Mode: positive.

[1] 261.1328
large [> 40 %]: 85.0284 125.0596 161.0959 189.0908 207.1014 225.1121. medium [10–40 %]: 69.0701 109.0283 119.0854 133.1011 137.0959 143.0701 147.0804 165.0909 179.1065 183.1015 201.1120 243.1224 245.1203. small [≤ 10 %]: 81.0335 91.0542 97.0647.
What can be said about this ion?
C12H21O6+; most likely C12H20O6 as [M+H]+. No structure assigned. tR 2.6 min.
Assigned peaks: 69.0701 = C5H9+; 81.0335 = C5H5O+; 85.0284 = C4H5O2+; 91.0542 = C7H7+; 97.0647 = C6H9O+; 109.0283 = C6H5O2+; 119.0854 = C9H11+; 125.0596 = C7H9O2+; 133.1011 = C10H13+; 137.0959 = C9H13O+; 143.0701 = C7H11O3+; 147.0804 = C10H11O+; 161.0959 = C11H13O+; 165.0909 = C10H13O2+ loss of C2H8O4; 179.1065 = C11H15O2+ loss of CH6O4; 183.1015 = C10H15O3+ loss of C2H6O3; 189.0908 = C12H13O2+ loss of H8O4; 201.1120 = C10H17O4+ loss of C2H4O2; 207.1014 = C12H15O3+ loss of 3 H2O; 225.1121 = C12H17O4+ loss of 2 H2O; 243.1224 = C12H19O5+ loss of H2O

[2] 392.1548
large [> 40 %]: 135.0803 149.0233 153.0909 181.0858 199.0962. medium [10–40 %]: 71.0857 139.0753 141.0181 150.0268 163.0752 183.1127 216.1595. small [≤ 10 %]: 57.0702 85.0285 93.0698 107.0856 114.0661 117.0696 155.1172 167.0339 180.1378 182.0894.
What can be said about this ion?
Composition C16H26NO10+; not identified further. tR 2.6 min.
Assigned peaks: 57.0702 = C4H9+; 71.0857 = C5H11+; 85.0285 = C4H5O2+; 93.0698 = C7H9+; 107.0856 = C8H11+; 117.0696 = C9H9+; 135.0803 = C9H11O+; 139.0753 = C8H11O2+; 141.0181 = C6H5O4+; 149.0233 = C8H5O3+; 153.0909 = C9H13O2+; 163.0752 = C10H11O2+; 167.0339 = C8H7O4+; 180.1378 = C11H18NO+; 181.0858 = C10H13O3+; 199.0962 = C10H15O4+; 216.1595 = C11H22NO3+

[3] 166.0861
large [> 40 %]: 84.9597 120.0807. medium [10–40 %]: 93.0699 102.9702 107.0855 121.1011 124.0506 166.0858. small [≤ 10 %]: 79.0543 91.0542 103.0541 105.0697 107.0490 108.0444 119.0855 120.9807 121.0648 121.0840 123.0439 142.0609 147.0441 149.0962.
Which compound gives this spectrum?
C9H12NO2+; most likely C9H11NO2 as [M+H]+. No structure assigned. tR 2.6 min.
Candidates for C9H11NO2 [M+H]+, with the chance of each: Phenylalanine, NC(Cc1ccccc1)C(=O)O (0.11); something else (0.89)
Assigned peaks: 79.0543 = C6H7+ loss of C3H5NO2; 91.0542 = C7H7+ loss of C2H5NO2; 93.0699 = C7H9+ loss of C2H3NO2; 103.0541 = C8H7+ loss of CH5NO2; 105.0697 = C8H9+ loss of CH3NO2; 107.0490 = C7H7O+ loss of C2H5NO; 107.0855 = C8H11+ loss of CHNO2; 108.0444 = C6H6NO+ loss of C3H6O; 120.0807 = C8H10N+ loss of CH2O2; 121.0648 = C8H9O+ loss of CH3NO; 123.0439 = C7H7O2+ loss of C2H5N; 166.0858 = precursor

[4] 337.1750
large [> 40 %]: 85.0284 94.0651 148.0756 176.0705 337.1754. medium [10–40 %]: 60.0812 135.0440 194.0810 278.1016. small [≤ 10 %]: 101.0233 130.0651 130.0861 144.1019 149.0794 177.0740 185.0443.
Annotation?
C17H25N2O5+; most likely C17H24N2O5 as [M+H]+. No structure assigned. tR 2.7 min.
Candidates for C17H24N2O5 [M+H]+, with the chance of each: C[N+](C)(C)CC(CC(=O)[O-])OC(=O)CCC(=O)Nc1ccccc1 (in silico) (0.22); something else (0.78)
Assigned peaks: 60.0812 = C3H10N+; 85.0284 = C4H5O2+; 94.0651 = C6H8N+; 130.0651 = C9H8N+; 135.0440 = C8H7O2+; 144.1019 = C7H14NO2+; 148.0756 = C9H10NO+; 176.0705 = C10H10NO2+; 185.0443 = C8H9O5+; 194.0810 = C10H12NO3+; 278.1016 = C14H16NO5+ loss of C3H9N; 337.1754 = precursor

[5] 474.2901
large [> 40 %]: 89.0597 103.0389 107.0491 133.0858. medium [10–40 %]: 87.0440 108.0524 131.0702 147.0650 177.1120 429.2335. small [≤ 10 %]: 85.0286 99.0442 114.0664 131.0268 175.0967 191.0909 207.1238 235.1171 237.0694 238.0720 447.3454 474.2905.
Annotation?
C20H44NO11+; most likely C20H40O11 as [M+NH4]+. No structure assigned. tR 2.7 min.
Candidates for C20H40O11 [M+NH4]+, with the chance of each: CCOC(=O)COCCOCCOCCOCCOCCOCCOCCOCCO (in silico) (0.19); something else (0.81)
Assigned peaks: 85.0286 = C4H5O2+; 87.0440 = C4H7O2+; 89.0597 = C4H9O2+; 99.0442 = C5H7O2+; 103.0389 = C4H7O3+; 107.0491 = C7H7O+; 131.0702 = C6H11O3+; 133.0858 = C6H13O3+; 147.0650 = C6H11O4+; 175.0967 = C8H15O4+; 177.1120 = C8H17O4+; 191.0909 = C8H15O5+; 235.1171 = C10H19O6+; 429.2335 = C18H37O11+ loss of C2H7N; 474.2905 = precursor

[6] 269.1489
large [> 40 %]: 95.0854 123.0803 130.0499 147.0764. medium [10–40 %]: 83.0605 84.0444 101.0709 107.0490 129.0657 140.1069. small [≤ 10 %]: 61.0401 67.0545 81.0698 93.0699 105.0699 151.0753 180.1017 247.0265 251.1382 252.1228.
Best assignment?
C13H21N2O4+; most likely C13H20N2O4 as [M+H]+. No structure assigned. Likely class: Carboxylic acids and derivatives. tR 2.7 min.
Assigned peaks: 67.0545 = C5H7+; 81.0698 = C6H9+; 83.0605 = C4H7N2+; 84.0444 = C4H6NO+; 95.0854 = C7H11+; 101.0709 = C4H9N2O+; 107.0490 = C7H7O+; 123.0803 = C8H11O+; 129.0657 = C5H9N2O2+; 130.0499 = C5H8NO3+; 140.1069 = C8H14NO+; 147.0764 = C5H11N2O3+; 151.0753 = C9H11O2+; 180.1017 = C10H14NO2+ loss of C3H7NO2

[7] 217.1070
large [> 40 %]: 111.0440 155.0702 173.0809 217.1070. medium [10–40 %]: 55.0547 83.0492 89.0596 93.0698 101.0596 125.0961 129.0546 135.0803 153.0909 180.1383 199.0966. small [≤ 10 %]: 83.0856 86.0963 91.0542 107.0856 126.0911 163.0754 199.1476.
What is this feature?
Ion formula probably C10H17O5+. tR 2.7 min.
Assigned peaks: 55.0547 = C4H7+; 83.0492 = C5H7O+; 83.0856 = C6H11+; 89.0596 = C4H9O2+; 91.0542 = C7H7+; 93.0698 = C7H9+; 101.0596 = C5H9O2+; 107.0856 = C8H11+; 111.0440 = C6H7O2+; 125.0961 = C8H13O+ loss of C2H4O4; 129.0546 = C6H9O3+ loss of C4H8O2; 135.0803 = C9H11O+ loss of CH6O4; 153.0909 = C9H13O2+ loss of CH2O2 + H2O; 155.0702 = C8H11O3+ loss of C2H6O2; 163.0754 = C10H11O2+ loss of 3 H2O; 173.0809 = C8H13O4+ loss of C2H4O; 199.0966 = C10H15O4+ loss of H2O; 217.1070 = precursor

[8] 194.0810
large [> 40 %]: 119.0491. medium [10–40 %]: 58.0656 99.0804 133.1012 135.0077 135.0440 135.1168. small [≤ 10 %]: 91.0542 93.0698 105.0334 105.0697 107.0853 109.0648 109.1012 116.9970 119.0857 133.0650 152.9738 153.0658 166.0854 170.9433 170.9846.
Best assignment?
C10H12NO3+; most likely C10H11NO3 as [M+H]+. No structure assigned. tR 2.7 min.
Assigned peaks: 58.0656 = C3H8N+; 91.0542 = C7H7+; 93.0698 = C7H9+; 105.0334 = C7H5O+ loss of C3H7NO2; 105.0697 = C8H9+ loss of C2H3NO3; 107.0853 = C8H11+ loss of C2HNO3; 109.0648 = C7H9O+ loss of C3H3NO2; 119.0491 = C8H7O+ loss of C2H5NO2; 119.0857 = C9H11+ loss of CHNO3; 133.0650 = C9H9O+ loss of CH3NO2; 135.0440 = C8H7O2+ loss of C2H5NO; 166.0854 = C9H12NO2+ loss of CO

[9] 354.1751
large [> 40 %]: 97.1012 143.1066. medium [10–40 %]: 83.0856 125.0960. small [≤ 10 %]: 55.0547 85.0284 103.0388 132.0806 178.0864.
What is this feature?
C14H28NO9+; most likely C14H24O9 as [M+NH4]+. No structure assigned. tR 2.7 min.
Assigned peaks: 55.0547 = C4H7+; 83.0856 = C6H11+; 85.0284 = C4H5O2+; 97.1012 = C7H13+; 125.0960 = C8H13O+; 143.1066 = C8H15O2+; 178.0864 = C10H12NO2+

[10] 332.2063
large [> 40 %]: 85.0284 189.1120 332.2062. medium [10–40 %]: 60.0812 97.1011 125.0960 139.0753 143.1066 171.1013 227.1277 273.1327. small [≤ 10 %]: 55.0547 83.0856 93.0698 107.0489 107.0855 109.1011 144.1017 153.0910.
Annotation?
Fragments are those of a acylcarnitine. Mass fits CAR 9:1;O2, C16H29NO6, as [M+H]+. tR 2.7 min.
Assigned peaks: 60.0812 = C3H10N+; 83.0856 = C6H11+; 85.0284 = C4H5O2+; 93.0698 = C7H9+; 97.1011 = C7H13+; 107.0489 = C7H7O+; 107.0855 = C8H11+; 109.1011 = C8H13+; 125.0960 = C8H13O+; 139.0753 = C8H11O2+; 143.1066 = C8H15O2+; 144.1017 = C7H14NO2+; 153.0910 = C9H13O2+; 171.1013 = C9H15O3+; 189.1120 = C9H17O4+; 227.1277 = C12H19O4+; 273.1327 = C13H21O6+ loss of C3H9N; 332.2062 = precursor

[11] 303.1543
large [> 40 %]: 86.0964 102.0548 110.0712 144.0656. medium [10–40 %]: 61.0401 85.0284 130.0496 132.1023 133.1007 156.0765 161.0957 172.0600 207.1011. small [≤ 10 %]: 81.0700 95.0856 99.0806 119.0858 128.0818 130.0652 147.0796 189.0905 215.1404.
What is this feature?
C13H23N2O6+; most likely C13H22N2O6 as [M+H]+. No structure assigned. tR 2.7 min.
Assigned peaks: 81.0700 = C6H9+; 85.0284 = C4H5O2+; 86.0964 = C5H12N+; 95.0856 = C7H11+; 99.0806 = C6H11O+; 102.0548 = C4H8NO2+; 119.0858 = C9H11+; 130.0496 = C5H8NO3+; 130.0652 = C9H8N+; 132.1023 = C6H14NO2+; 133.1007 = C10H13+; 144.0656 = C6H10NO3+; 147.0796 = C10H11O+; 161.0957 = C11H13O+; 172.0600 = C7H10NO4+; 189.0905 = C12H13O2+; 207.1011 = C12H15O3+ loss of CH8N2O3

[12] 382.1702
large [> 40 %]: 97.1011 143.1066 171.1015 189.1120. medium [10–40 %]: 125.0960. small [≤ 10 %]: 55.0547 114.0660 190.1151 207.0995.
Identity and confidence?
C15H28NO10+; most likely C15H24O10 as [M+NH4]+. No structure assigned. tR 2.7 min.
Assigned peaks: 97.1011 = C7H13+; 125.0960 = C8H13O+; 143.1066 = C8H15O2+; 171.1015 = C9H15O3+; 189.1120 = C9H17O4+

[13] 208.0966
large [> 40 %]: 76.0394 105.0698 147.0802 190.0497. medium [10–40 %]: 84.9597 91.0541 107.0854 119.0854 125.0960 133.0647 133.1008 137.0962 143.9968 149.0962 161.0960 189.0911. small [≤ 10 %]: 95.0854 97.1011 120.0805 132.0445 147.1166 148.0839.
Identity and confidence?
C11H14NO3+; most likely C11H13NO3 as [M+H]+. No structure assigned. tR 2.8 min.
Assigned peaks: 76.0394 = C2H6NO2+; 91.0541 = C7H7+; 95.0854 = C7H11+; 105.0698 = C8H9+; 107.0854 = C8H11+; 119.0854 = C9H11+ loss of C2H3NO3; 120.0805 = C8H10N+ loss of C3H4O3; 125.0960 = C8H13O+ loss of C3HNO2; 132.0445 = C8H6NO+ loss of C3H8O2; 133.0647 = C9H9O+ loss of C2H5NO2; 133.1008 = C10H13+ loss of CHNO3; 137.0962 = C9H13O+ loss of C2HNO2; 147.0802 = C10H11O+ loss of CH3NO2; 149.0962 = C10H13O+ loss of CHNO2

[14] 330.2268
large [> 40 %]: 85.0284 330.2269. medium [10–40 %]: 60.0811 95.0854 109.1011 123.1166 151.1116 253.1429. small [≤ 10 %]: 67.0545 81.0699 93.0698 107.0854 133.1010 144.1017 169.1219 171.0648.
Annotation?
acylcarnitine; CAR 10:1;O; C17H31NO5; [M+H]+. tR 2.8 min.
Assigned peaks: 60.0811 = C3H10N+; 67.0545 = C5H7+; 81.0699 = C6H9+; 85.0284 = C4H5O2+; 93.0698 = C7H9+; 95.0854 = C7H11+; 107.0854 = C8H11+; 109.1011 = C8H13+; 123.1166 = C9H15+; 133.1010 = C10H13+; 151.1116 = C10H15O+; 169.1219 = C10H17O2+; 253.1429 = C14H21O4+ loss of C3H11NO; 330.2269 = precursor

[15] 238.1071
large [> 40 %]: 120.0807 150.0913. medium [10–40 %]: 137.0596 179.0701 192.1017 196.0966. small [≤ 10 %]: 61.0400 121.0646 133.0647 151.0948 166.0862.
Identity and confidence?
Tentative: N-Acetyl-O-methyltyrosine (C12H15NO4, [M+H]+), COc1ccc(CC(NC(C)=O)C(=O)O)cc1, or a close isomer. tR 2.8 min.
Assigned peaks: 121.0646 = C8H9O+; 133.0647 = C9H9O+; 137.0596 = C8H9O2+; 150.0913 = C9H12NO+ loss of C3H4O3; 179.0701 = C10H11O3+ loss of C2H5NO; 192.1017 = C11H14NO2+ loss of CH2O2; 196.0966 = C10H14NO3+ loss of C2H2O

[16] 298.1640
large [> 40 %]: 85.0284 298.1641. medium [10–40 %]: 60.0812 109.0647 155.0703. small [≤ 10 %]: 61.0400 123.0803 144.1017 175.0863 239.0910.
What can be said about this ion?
Composition C15H24NO5+; not identified further. This ion alone may not settle the call. tR 2.8 min.
Assigned peaks: 60.0812 = C3H10N+; 85.0284 = C4H5O2+; 109.0647 = C7H9O+; 144.1017 = C7H14NO2+; 155.0703 = C8H11O3+; 239.0910 = C12H15O5+ loss of C3H9N; 298.1641 = precursor

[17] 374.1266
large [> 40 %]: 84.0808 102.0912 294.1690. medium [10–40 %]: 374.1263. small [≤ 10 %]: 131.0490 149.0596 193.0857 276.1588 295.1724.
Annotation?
C16H24NO7S+; most likely C16H23NO7S as [M+H]+. No structure assigned. tR 2.8 min.
Candidates for C16H23NO7S [M+H]+, with the chance of each: O=C(CCCCc1ccc(O)c(OS(=O)(=O)O)c1)N1CCC(O)CC1 (0.46); O=C(CCCCc1ccc(O)c(OS(=O)(=O)O)c1)N1CCCC(O)C1 (in silico) (0.03); something else (0.51)
Assigned peaks: 84.0808 = C5H10N+; 102.0912 = C5H12NO+; 131.0490 = C9H7O+; 149.0596 = C9H9O2+; 193.0857 = C11H13O3+; 276.1588 = C16H22NO3+ loss of H2O4S; 294.1690 = C16H24NO4+ loss of SO3; 374.1263 = precursor

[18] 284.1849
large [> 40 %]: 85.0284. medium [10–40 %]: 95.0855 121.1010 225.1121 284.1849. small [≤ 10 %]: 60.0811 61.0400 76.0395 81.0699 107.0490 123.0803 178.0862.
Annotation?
Lipid: CAR 8:2 (C15H25NO4, [M+H]+). tR 2.8 min.
Assigned peaks: 60.0811 = C3H10N+; 81.0699 = C6H9+; 85.0284 = C4H5O2+; 95.0855 = C7H11+; 121.1010 = C9H13+; 123.0803 = C8H11O+; 225.1121 = C12H17O4+ loss of C3H9N; 284.1849 = precursor

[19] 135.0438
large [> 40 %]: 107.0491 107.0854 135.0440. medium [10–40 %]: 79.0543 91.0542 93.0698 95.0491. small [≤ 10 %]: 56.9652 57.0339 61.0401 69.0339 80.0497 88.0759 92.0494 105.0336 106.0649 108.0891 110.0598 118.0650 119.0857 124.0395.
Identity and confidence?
Composition C8H7O2+; not identified further. tR 2.9 min.
Assigned peaks: 69.0339 = C4H5O+ loss of C4H2O; 79.0543 = C6H7+ loss of C2O2; 91.0542 = C7H7+ loss of CO2; 105.0336 = C7H5O+ loss of CH2O; 107.0491 = C7H7O+ loss of CO; 135.0440 = precursor

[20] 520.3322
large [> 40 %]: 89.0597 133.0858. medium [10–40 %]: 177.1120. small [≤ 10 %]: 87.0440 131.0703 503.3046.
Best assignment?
[M+NH4]+, C22H46O12, OCCOCCOCCOCCOCCOCCOCCOCCOCCOCCOCCO, undecaethylene glycol [level 2]. tR 2.9 min.
Assigned peaks: 87.0440 = C4H7O2+; 89.0597 = C4H9O2+ (*CCOCCO); 131.0703 = C6H11O3+; 133.0858 = C6H13O3+ (*CCOCCOCCO); 177.1120 = C8H17O4+ (*CCOCCOCCOCCO); 503.3046 = C22H47O12+ loss of NH3

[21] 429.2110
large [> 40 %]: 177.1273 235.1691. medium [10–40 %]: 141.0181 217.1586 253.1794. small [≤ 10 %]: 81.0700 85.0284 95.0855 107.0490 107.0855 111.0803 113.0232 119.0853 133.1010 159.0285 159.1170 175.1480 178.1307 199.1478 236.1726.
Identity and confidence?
C21H33O9+; most likely C21H32O9 as [M+H]+. No structure assigned. tR 2.9 min.
Assigned peaks: 81.0700 = C6H9+; 85.0284 = C4H5O2+; 107.0490 = C7H7O+; 107.0855 = C8H11+; 111.0803 = C7H11O+; 119.0853 = C9H11+; 133.1010 = C10H13+; 141.0181 = C6H5O4+; 159.1170 = C12H15+; 175.1480 = C13H19+; 177.1273 = C12H17O+; 199.1478 = C15H19+; 217.1586 = C15H21O+; 235.1691 = C15H23O2+; 253.1794 = C15H25O3+

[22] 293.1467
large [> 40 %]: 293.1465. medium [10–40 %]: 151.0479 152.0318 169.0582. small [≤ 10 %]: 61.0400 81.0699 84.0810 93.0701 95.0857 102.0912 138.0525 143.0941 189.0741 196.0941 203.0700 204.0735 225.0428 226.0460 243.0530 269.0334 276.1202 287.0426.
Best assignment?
C13H22N2NaO4+; most likely C13H22N2O4 as [M+Na]+. No structure assigned. tR 2.9 min.
Assigned peaks: 81.0699 = C6H9+; 84.0810 = C5H10N+; 93.0701 = C7H9+; 95.0857 = C7H11+; 102.0912 = C5H12NO+; 138.0525 = C5H9NNaO2+; 151.0479 = C5H8N2NaO2+; 152.0318 = C5H7NNaO3+; 169.0582 = C5H10N2NaO3+; 196.0941 = C8H15NNaO3+ loss of C5H7NO; 276.1202 = C13H19NNaO4+ loss of NH3; 293.1465 = precursor

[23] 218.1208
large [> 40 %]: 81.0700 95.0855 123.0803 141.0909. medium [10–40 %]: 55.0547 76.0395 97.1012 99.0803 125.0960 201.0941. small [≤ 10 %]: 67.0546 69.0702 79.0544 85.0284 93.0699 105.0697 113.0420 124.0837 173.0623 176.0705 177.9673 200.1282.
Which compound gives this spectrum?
Ion formula probably C10H20NO2S+. tR 2.9 min.
Assigned peaks: 55.0547 = C4H7+; 67.0546 = C5H7+; 69.0702 = C5H9+; 76.0395 = C2H6NO2+; 79.0544 = C6H7+; 81.0700 = C6H9+; 85.0284 = C4H5O2+; 93.0699 = C7H9+; 95.0855 = C7H11+; 97.1012 = C7H13+; 99.0803 = C6H11O+; 105.0697 = C8H9+; 113.0420 = C6H9S+; 123.0803 = C8H11O+ loss of C2H9NOS; 125.0960 = C8H13O+ loss of C2H7NOS; 141.0909 = C8H13O2+ loss of C2H7NS; 173.0623 = C8H13O2S+ loss of C2H7N; 201.0941 = C10H17O2S+ loss of NH3

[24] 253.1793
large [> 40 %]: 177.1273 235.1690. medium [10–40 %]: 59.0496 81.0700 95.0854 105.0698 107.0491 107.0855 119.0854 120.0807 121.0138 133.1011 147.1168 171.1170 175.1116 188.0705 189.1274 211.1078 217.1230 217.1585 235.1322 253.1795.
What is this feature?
The ion is best explained as C15H25O3+. Co-elutes with scan 21, which gives this ion as a fragment: possibly formed in the source. tR 2.9 min.
Assigned peaks: 59.0496 = C3H7O+; 81.0700 = C6H9+; 95.0854 = C7H11+; 105.0698 = C8H9+; 107.0491 = C7H7O+; 107.0855 = C8H11+; 119.0854 = C9H11+; 133.1011 = C10H13+; 147.1168 = C11H15+; 171.1170 = C13H15+ loss of C2H10O3; 175.1116 = C12H15O+ loss of C3H10O2; 177.1273 = C12H17O+ loss of C3H8O2; 189.1274 = C13H17O+ loss of C2H8O2; 217.1585 = C15H21O+ loss of 2 H2O; 235.1690 = C15H23O2+ loss of H2O; 253.1795 = precursor

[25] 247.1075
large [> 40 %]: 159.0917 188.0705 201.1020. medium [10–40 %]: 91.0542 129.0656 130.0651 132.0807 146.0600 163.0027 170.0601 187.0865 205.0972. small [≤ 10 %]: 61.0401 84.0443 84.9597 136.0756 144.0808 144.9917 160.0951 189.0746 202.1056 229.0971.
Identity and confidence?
[M+H]+, C13H14N2O3, CC(=O)NC(Cc1c[nH]c2ccccc12)C(=O)O, N-Acetyltryptophan [level 2]. tR 2.9 min.
Assigned peaks: 130.0651 = C9H8N+ indolylmethyl (quinolinium); 132.0807 = C9H10N+ (*Cc1c[nH]c2ccccc12); 144.0808 = C10H10N+; 146.0600 = C9H8NO+; 159.0917 = C10H11N2+ tryptophan immonium; 170.0601 = C11H8NO+ loss of C2H7NO2; 187.0865 = C11H11N2O+ loss of C2H4O2; 188.0705 = C11H10NO2+ (*C(Cc1c[nH]c2ccccc12)C(=O)O); 201.1020 = C12H13N2O+ loss of CH2O2; 205.0972 = C11H13N2O2+ loss of C2H2O; 229.0971 = C13H13N2O2+ loss of H2O

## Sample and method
Species: Homo sapiens
Instrument: Q Exactive
Preparation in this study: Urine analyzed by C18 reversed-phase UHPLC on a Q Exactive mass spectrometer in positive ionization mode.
Sample: material: urine; method: C18 RP-UHPLC positive mode, Q Exactive; clinical group: type 1 diabetes
Data set: SEED Grants - - Urine
